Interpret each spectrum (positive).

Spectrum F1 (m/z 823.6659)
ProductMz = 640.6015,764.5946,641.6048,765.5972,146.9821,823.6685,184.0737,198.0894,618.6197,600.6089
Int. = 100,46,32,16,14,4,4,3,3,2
assignment = -,C43H84NNaO6P+ (loss of C3H9N),-,-,C2H5NaO4P+,C46H93N2NaO6P+ (precursor),-,-,-,-
C46H93N2NaO6P+; most likely C46H93N2O6P as [M+Na]+. No structure assigned. Likely class: Sphingolipids. RT = 1426 s

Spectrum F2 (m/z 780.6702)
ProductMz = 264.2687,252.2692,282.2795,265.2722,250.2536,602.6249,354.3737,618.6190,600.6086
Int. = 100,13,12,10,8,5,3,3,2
assignment = C18H34N+,C17H34N+,C18H36NO+,-,C17H32N+,C41H80NO+ (loss of C6H10O6),-,-,-
C47H90NO7+; most likely C47H91NO8 as [M+H-H2O]+. No structure assigned. Likely class: Sphingolipids. RT = 1432 s

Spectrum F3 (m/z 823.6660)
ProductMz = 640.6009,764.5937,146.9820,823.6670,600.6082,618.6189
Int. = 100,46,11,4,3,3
assignment = -,C43H84NNaO6P+ (loss of C3H9N),C2H5NaO4P+,C46H93N2NaO6P+ (precursor),-,-
C46H93N2NaO6P+; most likely C46H93N2O6P as [M+Na]+. No structure assigned. RT = 1445 s

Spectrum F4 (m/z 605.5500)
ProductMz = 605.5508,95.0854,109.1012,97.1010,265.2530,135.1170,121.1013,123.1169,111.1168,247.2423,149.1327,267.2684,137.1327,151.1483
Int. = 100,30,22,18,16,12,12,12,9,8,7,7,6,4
assignment = C39H73O4+ (precursor),C7H11+,C8H13+,C7H13+,C18H33O+,C10H15+,C9H13+,C9H15+,C8H15+,C18H31+,C11H17+,C18H35O+,C10H17+,C11H19+
Ion formula C39H73O4+; adduct and structure open. Likely class: Glycerolipids. RT = 1448 s

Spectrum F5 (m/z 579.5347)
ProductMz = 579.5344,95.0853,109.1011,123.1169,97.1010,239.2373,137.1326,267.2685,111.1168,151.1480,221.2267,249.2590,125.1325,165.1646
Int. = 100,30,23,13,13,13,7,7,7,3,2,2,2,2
assignment = C37H71O4+ (precursor),C7H11+,C8H13+,C9H15+,C7H13+,C16H31O+,C10H17+,C18H35O+,C8H15+,C11H19+,C16H29+,-,C9H17+,C12H21+
Ion formula C37H71O4+; adduct and structure open. Likely class: Glycerolipids. RT = 1451 s

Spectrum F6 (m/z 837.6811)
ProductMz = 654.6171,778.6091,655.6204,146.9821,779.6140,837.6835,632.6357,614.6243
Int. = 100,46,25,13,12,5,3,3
assignment = -,C44H86NNaO6P+ (loss of C3H9N),-,C2H5NaO4P+,-,C47H95N2NaO6P+ (precursor),-,-
C47H95N2NaO6P+; most likely C47H95N2O6P as [M+Na]+. No structure assigned. Likely class: Sphingolipids. RT = 1455 s

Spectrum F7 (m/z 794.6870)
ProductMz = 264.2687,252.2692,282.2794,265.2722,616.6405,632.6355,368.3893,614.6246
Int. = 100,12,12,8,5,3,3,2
assignment = C18H34N+,C17H34N+,C18H36NO+,-,C42H82NO+ (loss of C6H10O6),-,-,-
C48H92NO7+; most likely C48H93NO8 as [M+H-H2O]+. No structure assigned. Likely class: Sphingolipids. RT = 1459 s

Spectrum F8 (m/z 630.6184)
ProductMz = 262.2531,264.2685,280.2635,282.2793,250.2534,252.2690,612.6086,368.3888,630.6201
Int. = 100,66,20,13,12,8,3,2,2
assignment = C18H32N+,C18H34N+,C18H34NO+,C18H36NO+,C17H32N+,C17H34N+,-,-,C42H80NO2+ (precursor)
ceramide; Cer 42:2;O2; C42H81NO3; [M+H-H2O]+. Sum composition; the individual chains are not resolved. RT = 1466 s

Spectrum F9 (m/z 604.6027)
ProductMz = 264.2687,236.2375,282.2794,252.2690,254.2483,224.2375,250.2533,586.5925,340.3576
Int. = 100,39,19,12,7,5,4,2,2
assignment = C18H34N+,C16H30N+,C18H36NO+,C17H34N+,C16H32NO+,C15H30N+,C17H32N+,-,-
Level 3: Cer 40:1;O2 | C40H79NO3 | [M+H-H2O]+. Only the total of carbons and double bonds is known. RT = 1470 s

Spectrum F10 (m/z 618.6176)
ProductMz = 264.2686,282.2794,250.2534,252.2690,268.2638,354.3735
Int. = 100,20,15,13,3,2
assignment = C18H34N+,C18H36NO+,C17H32N+,C17H34N+,-,-
Head-group and chain ions give ceramide: Cer 18:1;O2/23:0, C41H81NO3, [M+H-H2O]+. RT = 1487 s

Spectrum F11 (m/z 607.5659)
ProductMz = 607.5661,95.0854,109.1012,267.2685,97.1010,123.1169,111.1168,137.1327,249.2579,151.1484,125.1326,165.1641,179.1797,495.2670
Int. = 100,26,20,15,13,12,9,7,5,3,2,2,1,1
assignment = C39H75O4+ (precursor),C7H11+,C8H13+,C18H35O+,C7H13+,C9H15+,C8H15+,C10H17+,C18H33+,C11H19+,C9H17+,C12H21+,-,-
Ion formula C39H75O4+; adduct and structure open. RT = 1493 s

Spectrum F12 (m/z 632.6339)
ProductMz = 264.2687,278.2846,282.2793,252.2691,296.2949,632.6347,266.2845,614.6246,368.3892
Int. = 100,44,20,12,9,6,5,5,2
assignment = C18H34N+,C19H36N+,C18H36NO+,C17H34N+,C19H38NO+,C42H82NO2+ (precursor),C18H36N+,C42H80NO+ (loss of H2O),-
Lipid: Cer 42:1;O2 (C42H83NO3, [M+H-H2O]+). RT = 1502 s

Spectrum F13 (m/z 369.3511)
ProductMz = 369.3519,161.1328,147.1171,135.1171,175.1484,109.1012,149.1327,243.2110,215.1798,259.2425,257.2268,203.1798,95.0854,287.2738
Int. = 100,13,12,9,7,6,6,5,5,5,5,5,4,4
assignment = C27H45+ (precursor),C12H17+,C11H15+,C10H15+,C13H19+ (loss of C14H26),C8H13+,C11H17+,C18H27+ (loss of C9H18),C16H23+ (loss of C11H22),C19H31+ (loss of C8H14),C19H29+ (loss of C8H16),C15H23+ (loss of C12H22),C7H11+,C21H35+ (loss of C6H10)
Ion formula C27H45+; adduct and structure open. Likely class: Steroids and steroid derivatives. RT = 1517 s

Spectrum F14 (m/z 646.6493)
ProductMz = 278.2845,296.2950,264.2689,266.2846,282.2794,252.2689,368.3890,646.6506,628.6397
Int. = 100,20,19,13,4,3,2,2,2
assignment = C19H36N+,C19H38NO+,C18H34N+,C18H36N+,-,-,-,C43H84NO2+ (precursor),-
Ion formula C43H84NO2+; adduct and structure open. Likely class: Sphingolipids. RT = 1524 s

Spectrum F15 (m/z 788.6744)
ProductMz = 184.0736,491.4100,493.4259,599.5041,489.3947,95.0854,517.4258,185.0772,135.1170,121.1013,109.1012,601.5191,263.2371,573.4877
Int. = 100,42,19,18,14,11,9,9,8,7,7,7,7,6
assignment = -,C31H55O4+,C31H57O4+,C39H67O4+ (loss of C10H23NO2),C31H53O4+,C7H11+,C33H57O4+,-,C10H15+,C9H13+,C8H13+,C39H69O4+ (loss of C10H21NO2),C18H31O+,C37H65O4+
Level 3: TG 46:4 | C49H86O6 | [M+NH4]+. RT = 1526 s

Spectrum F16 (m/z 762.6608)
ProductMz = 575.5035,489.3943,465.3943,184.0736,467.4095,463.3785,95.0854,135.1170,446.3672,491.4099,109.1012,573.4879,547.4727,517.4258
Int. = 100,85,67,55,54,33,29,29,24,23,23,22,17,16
assignment = C37H67O4+ (loss of C10H21NO2),C31H53O4+,C29H53O4+,-,C29H55O4+,C29H51O4+,C7H11+,C10H15+,-,C31H55O4+,C8H13+,C37H65O4+ (loss of C10H23NO2),C35H63O4+,C33H57O4+
[M+NH4]+ of TG 44:3, C47H84O6 (rule-based lipid annotation). RT = 1529 s

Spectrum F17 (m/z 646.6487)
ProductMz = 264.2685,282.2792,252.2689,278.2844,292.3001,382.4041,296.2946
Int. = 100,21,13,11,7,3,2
assignment = C18H34N+,C18H36NO+,C17H34N+,C19H36N+,C20H38N+,-,-
Lipid: Cer 18:1;O2/25:0 (C43H85NO3, [M+H-H2O]+). RT = 1533 s

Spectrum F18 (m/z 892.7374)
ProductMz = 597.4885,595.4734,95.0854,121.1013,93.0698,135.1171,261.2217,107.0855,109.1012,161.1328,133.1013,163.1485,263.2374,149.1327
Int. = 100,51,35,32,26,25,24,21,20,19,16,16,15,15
assignment = C39H65O4+,C39H63O4+,C7H11+,C9H13+,C7H9+,C10H15+,C18H29O+,C8H11+,C8H13+,C12H17+,C10H13+,C12H19+,C18H31O+,C11H17+
Lipid: TG 54:8 (C57H94O6, [M+NH4]+). Only the total of carbons and double bonds is known. RT = 1551 s

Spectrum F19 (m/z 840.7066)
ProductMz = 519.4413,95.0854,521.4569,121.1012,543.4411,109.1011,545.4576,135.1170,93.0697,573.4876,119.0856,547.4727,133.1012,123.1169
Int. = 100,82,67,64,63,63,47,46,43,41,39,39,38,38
assignment = C33H59O4+,C7H11+,C33H61O4+,C9H13+,C35H59O4+,C8H13+,C35H61O4+,C10H15+,C7H9+,C37H65O4+,C9H11+,C35H63O4+,C10H13+,C9H15+
triacylglycerol; TG 50:6; C53H90O6; [M+NH4]+. Only the total of carbons and double bonds is known. RT = 1552 s

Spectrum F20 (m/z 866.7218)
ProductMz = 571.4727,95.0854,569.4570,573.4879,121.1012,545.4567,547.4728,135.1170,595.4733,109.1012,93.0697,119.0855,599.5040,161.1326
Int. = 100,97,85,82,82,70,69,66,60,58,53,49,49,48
assignment = C37H63O4+,C7H11+,C37H61O4+,C37H65O4+,C9H13+,C35H61O4+,C35H63O4+,C10H15+,C39H63O4+,C8H13+,C7H9+,C9H11+,C39H67O4+,C12H17+
[M+NH4]+ of TG 52:7, C55H92O6 (rule-based lipid annotation). RT = 1554 s

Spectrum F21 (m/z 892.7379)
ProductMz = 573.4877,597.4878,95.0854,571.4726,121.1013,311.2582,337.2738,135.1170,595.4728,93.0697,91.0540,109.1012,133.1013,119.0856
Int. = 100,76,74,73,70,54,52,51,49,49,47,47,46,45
assignment = C37H65O4+,C39H65O4+,C7H11+,C37H63O4+,C9H13+,C19H35O3+,C21H37O3+,C10H15+,C39H63O4+,C7H9+,C7H7+,C8H13+,C10H13+,C9H11+
[M+NH4]+ of TG 54:8, C57H94O6 (rule-based lipid annotation). RT = 1561 s

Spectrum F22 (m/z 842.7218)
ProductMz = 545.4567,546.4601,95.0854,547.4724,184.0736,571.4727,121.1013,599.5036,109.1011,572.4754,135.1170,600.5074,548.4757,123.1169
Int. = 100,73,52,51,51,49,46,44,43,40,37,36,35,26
assignment = C35H61O4+,-,C7H11+,C35H63O4+,-,C37H63O4+,C9H13+,C39H67O4+,C8H13+,-,C10H15+,-,-,C9H15+
Level 3: TG 50:5 | C53H92O6 | [M+NH4]+. Sum composition; the individual chains are not resolved. RT = 1563 s

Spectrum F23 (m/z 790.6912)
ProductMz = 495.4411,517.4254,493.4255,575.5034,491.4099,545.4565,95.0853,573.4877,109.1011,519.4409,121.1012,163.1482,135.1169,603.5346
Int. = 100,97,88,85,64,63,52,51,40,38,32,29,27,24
assignment = C31H59O4+,C33H57O4+,C31H57O4+,C37H67O4+,C31H55O4+,C35H61O4+,C7H11+,C37H65O4+,C8H13+,C33H59O4+,C9H13+,C12H19+,C10H15+,C39H71O4+ (loss of C10H21NO2)
triacylglycerol; TG 46:3; C49H88O6; [M+NH4]+. RT = 1565 s

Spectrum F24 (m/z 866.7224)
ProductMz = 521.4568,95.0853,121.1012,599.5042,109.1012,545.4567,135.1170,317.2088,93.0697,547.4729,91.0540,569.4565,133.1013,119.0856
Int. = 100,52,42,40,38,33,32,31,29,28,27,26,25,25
assignment = C33H61O4+,C7H11+,C9H13+,C39H67O4+,C8H13+,C35H61O4+,C10H15+,-,C7H9+,C35H63O4+,C7H7+,C37H61O4+,C10H13+,C9H11+
triacylglycerol; TG 52:7; C55H92O6; [M+NH4]+. RT = 1566 s

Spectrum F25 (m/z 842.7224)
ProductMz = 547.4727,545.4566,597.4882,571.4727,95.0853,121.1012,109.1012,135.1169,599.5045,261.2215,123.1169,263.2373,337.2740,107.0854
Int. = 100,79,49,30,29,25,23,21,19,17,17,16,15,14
assignment = C35H63O4+,C35H61O4+,C39H65O4+,C37H63O4+,C7H11+,C9H13+,C8H13+,C10H15+,C39H67O4+,C18H29O+,C9H15+,C18H31O+,C21H37O3+,C8H11+
triacylglycerol; TG 50:5; C53H92O6; [M+NH4]+. RT = 1571 s

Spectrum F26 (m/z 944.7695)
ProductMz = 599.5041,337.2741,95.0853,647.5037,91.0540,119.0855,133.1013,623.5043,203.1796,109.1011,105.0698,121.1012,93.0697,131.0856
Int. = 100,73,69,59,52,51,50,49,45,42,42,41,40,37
assignment = C39H67O4+,C21H37O3+,C7H11+,C43H67O4+,C7H7+,C9H11+,C10H13+,C41H67O4+,C15H23+,C8H13+,C8H9+,C9H13+,C7H9+,C10H11+
Lipid: TG 58:10 (C61H98O6, [M+NH4]+). Sum composition; the individual chains are not resolved. RT = 1578 s

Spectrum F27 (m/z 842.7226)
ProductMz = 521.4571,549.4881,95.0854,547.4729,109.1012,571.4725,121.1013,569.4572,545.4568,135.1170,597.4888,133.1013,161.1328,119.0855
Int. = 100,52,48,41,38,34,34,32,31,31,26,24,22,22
assignment = C33H61O4+,C35H65O4+,C7H11+,C35H63O4+,C8H13+,C37H63O4+,C9H13+,C37H61O4+,C35H61O4+,C10H15+,C39H65O4+,C10H13+,C12H17+,C9H11+
Lipid: TG 50:5 (C53H92O6, [M+NH4]+). RT = 1581 s

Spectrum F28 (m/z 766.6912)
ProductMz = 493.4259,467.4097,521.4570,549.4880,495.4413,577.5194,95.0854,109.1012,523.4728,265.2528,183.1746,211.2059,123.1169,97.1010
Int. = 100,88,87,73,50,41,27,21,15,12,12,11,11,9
assignment = C31H57O4+,C29H55O4+,C33H61O4+,C35H65O4+,C31H59O4+,C37H69O4+ (loss of C10H23NO2),C7H11+,C8H13+,C33H63O4+,C18H33O+,C12H23O+,C14H27O+,C9H15+,C7H13+
Level 3: TG 44:1 | C47H88O6 | [M+NH4]+. Sum composition; the individual chains are not resolved. RT = 1583 s

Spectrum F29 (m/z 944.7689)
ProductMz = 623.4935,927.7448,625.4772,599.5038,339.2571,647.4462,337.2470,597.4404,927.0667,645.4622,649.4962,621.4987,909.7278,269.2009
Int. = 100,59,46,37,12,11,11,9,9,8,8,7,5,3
assignment = C40H65NO4+•,C61H99O6+ (loss of NH3),-,C39H67O4+,C23H33NO+•,-,-,-,-,-,-,-,-,-
Ion formula C61H102NO6+; adduct and structure open. Likely class: Glycerolipids. RT = 1587 s

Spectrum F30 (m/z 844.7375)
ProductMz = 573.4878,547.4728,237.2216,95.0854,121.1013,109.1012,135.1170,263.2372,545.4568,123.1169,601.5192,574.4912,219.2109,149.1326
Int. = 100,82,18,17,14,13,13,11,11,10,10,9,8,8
assignment = C37H65O4+,C35H63O4+,C16H29O+,C7H11+,C9H13+,C8H13+,C10H15+,C18H31O+,C35H61O4+,C9H15+,C39H69O4+,-,C16H27+,C11H17+
[M+NH4]+ of TG 50:4, C53H94O6 (rule-based lipid annotation). RT = 1588 s

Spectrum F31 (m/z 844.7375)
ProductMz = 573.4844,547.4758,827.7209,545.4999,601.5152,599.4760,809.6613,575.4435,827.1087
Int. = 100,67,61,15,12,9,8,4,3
Level 3: TG 50:4 | C53H94O6 | [M+NH4]+. RT = 1589 s

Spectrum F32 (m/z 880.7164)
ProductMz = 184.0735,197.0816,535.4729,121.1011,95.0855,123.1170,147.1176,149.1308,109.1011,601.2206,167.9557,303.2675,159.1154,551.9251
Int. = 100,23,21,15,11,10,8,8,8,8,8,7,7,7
assignment = C5H15NO4P+,C10H13O4+,C34H63O4+,C9H13+,C7H11+,C9H15+,C11H15+,-,C8H13+,-,-,C21H35O+,-,-
Lipid: PC O-44:4 (C52H98NO7P, [M+H]+). RT = 1589 s

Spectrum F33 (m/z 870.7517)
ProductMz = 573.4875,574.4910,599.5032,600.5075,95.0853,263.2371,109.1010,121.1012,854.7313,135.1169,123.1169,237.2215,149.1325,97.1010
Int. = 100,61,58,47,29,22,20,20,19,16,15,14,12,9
assignment = C37H65O4+,-,C39H67O4+,-,C7H11+,C18H31O+,C8H13+,C9H13+,-,C10H15+,C9H15+,C16H29O+,C11H17+,C7H13+
triacylglycerol; TG 52:5; C55H96O6; [M+NH4]+. RT = 1591 s

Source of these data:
Acquired on: LTQ Velos ETD
Run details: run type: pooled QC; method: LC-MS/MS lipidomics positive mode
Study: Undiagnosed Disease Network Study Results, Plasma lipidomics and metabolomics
